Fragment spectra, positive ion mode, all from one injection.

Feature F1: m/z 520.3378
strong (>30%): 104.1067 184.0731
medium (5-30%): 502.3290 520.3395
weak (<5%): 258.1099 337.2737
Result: lysophosphatidylcholine; LPC 18:2; C26H50NO7P; [M+H]+. Retention time: 406 s.

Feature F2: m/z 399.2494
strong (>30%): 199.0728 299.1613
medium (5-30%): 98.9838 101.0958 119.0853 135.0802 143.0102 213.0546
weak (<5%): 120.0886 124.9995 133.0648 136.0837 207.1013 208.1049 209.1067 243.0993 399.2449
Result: C18H39O7P, [M+H]+: Tri(butoxyethyl)phosphate or an isomer (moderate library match). CCCCOCCOP(=O)(OCCOCCCC)OCCOCCCC. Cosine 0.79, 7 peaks. Retention time: 355 s.

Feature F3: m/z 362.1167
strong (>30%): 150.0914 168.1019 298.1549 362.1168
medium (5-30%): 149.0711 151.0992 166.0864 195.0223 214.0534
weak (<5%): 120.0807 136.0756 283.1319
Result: Level 3: C17H19N3O4S | [M+H]+ | Omeprazole sulfone or isomer | COc1ccc2[nH]c(S(=O)(=O)Cc3ncc(C)c(OC)c3C)nc2c1. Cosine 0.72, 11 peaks. Retention time: 178 s.

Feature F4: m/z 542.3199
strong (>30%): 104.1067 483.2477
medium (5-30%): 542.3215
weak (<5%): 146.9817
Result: Ion C26H50NNaO7P+, likely [M+Na]+ of C26H50NO7P; structure open. Retention time: 404 s.

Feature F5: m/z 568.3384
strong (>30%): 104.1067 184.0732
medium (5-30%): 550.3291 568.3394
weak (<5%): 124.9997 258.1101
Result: LPC 22:6, C30H50NO7P, [M+H]+; lysophosphatidylcholine by its class-specific fragments. Retention time: 387 s.

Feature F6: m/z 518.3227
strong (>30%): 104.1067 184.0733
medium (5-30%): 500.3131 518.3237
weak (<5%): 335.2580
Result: [M+H]+ of LPC 18:3, C26H48NO7P (rule-based lipid annotation). Retention time: 352 s.

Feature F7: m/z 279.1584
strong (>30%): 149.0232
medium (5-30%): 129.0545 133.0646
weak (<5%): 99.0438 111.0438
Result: Ion C16H23O4+, likely [M+H]+ of C16H22O4; structure open. Class: Benzene and substituted derivatives. Retention time: 230 s.
Possible structures for C16H22O4 [M+H]+ (probability): Diisobutyl phthalate, CC(C)COC(=O)c1ccccc1C(=O)OCC(C)C (0.18) | Octyl hydrogen phthalate, CCCCCCCCOC(=O)c1ccccc1C(=O)O (0.05) | Dibutyl phthalate, CCCCOC(=O)c1ccccc1C(=O)OCCCC (0.05) | other (0.72)

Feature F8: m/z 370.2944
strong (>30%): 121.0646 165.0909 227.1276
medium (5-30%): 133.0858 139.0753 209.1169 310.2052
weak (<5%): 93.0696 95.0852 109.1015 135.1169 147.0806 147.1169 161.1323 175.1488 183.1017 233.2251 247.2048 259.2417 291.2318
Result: Ion C21H40NO4+, likely [M+NH4]+ of C21H36O4; structure open. Retention time: 423 s.

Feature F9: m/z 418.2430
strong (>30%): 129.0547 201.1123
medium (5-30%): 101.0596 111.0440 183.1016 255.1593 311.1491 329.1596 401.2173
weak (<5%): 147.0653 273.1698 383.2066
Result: Tentative: (AA-BD)2 cylic (C20H32O8, [M+NH4]+), O=C1CCCCC(=O)OCCCCOC(=O)CCCCC(=O)OCCCCO1, or a close isomer. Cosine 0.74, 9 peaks. Retention time: 201 s.

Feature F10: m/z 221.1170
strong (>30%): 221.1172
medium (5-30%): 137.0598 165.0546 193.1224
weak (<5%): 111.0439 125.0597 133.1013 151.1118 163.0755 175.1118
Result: Ion formula C13H17O3+; adduct and structure open. Retention time: 269 s.

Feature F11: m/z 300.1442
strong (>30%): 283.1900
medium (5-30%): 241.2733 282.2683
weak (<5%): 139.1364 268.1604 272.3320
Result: Unknown. Retention time: 145 s.

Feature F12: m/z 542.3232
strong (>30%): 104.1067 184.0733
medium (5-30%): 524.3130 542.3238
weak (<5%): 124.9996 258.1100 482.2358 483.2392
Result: LPC 20:5, C28H48NO7P, [M+H]+; lysophosphatidylcholine by its class-specific fragments. Retention time: 360 s.

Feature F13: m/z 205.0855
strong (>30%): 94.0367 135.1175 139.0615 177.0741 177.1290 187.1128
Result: No annotation. Retention time: 233 s.

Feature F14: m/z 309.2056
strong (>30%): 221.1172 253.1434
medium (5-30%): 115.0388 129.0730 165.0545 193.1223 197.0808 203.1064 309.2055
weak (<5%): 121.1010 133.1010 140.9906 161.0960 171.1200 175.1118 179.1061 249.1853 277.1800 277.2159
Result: Ion formula C18H29O4+; adduct and structure open. Retention time: 303 s.

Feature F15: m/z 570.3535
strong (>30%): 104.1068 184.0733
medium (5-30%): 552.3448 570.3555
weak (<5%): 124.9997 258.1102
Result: [M+H]+ of LPC 22:5, C30H52NO7P (rule-based lipid annotation). Retention time: 410 s.

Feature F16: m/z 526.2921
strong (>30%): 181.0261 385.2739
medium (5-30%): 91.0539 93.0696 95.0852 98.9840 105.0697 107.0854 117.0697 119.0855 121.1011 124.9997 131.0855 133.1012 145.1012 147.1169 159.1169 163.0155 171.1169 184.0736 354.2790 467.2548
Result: Ion formula C27H45NO7P+; adduct and structure open. Retention time: 399 s.

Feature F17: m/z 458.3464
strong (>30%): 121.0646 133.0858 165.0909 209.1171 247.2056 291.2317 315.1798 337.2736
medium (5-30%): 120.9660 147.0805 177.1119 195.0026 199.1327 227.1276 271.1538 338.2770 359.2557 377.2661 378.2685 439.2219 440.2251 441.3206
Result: Ion C25H48NO6+, likely [M+NH4]+ of C25H44O6; structure open. Retention time: 416 s.
Possible structures for C25H44O6 [M+NH4]+ (probability): CCCCCCC(C)(C)c1ccc(OCCOCCOCCOCCOCCO)cc1 (0.43) | CCCCCCCCCc1ccc(OCCOCCOCCOCCOCCO)cc1 (0.11) | CCCCCC(C)(CC)c1ccc(OCCOCCOCCOCCOCCO)cc1 (0.04) | CCC(C)CCC(CC)c1ccc(OCCOCCOCCOCCOCCO)cc1 (0.04) | other (0.38)

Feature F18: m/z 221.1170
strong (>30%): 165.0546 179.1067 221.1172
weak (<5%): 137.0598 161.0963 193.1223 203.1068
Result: Ion formula C13H17O3+; adduct and structure open. Retention time: 308 s.

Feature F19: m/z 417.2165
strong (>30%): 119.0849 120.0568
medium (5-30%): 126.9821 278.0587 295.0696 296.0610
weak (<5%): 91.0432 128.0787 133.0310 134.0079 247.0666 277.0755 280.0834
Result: Not annotated. Retention time: 245 s.

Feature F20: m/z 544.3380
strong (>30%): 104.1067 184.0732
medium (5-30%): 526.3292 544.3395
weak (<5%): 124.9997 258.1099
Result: Lipid: LPC 20:4 (C28H50NO7P, [M+H]+). The chain is known only by its carbons and double bonds. Retention time: 400 s.

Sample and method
Organism or sample type: Homo sapiens
Method: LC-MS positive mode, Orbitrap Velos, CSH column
Material: plasma
Extract: modified Folch chloroform/methanol
Project: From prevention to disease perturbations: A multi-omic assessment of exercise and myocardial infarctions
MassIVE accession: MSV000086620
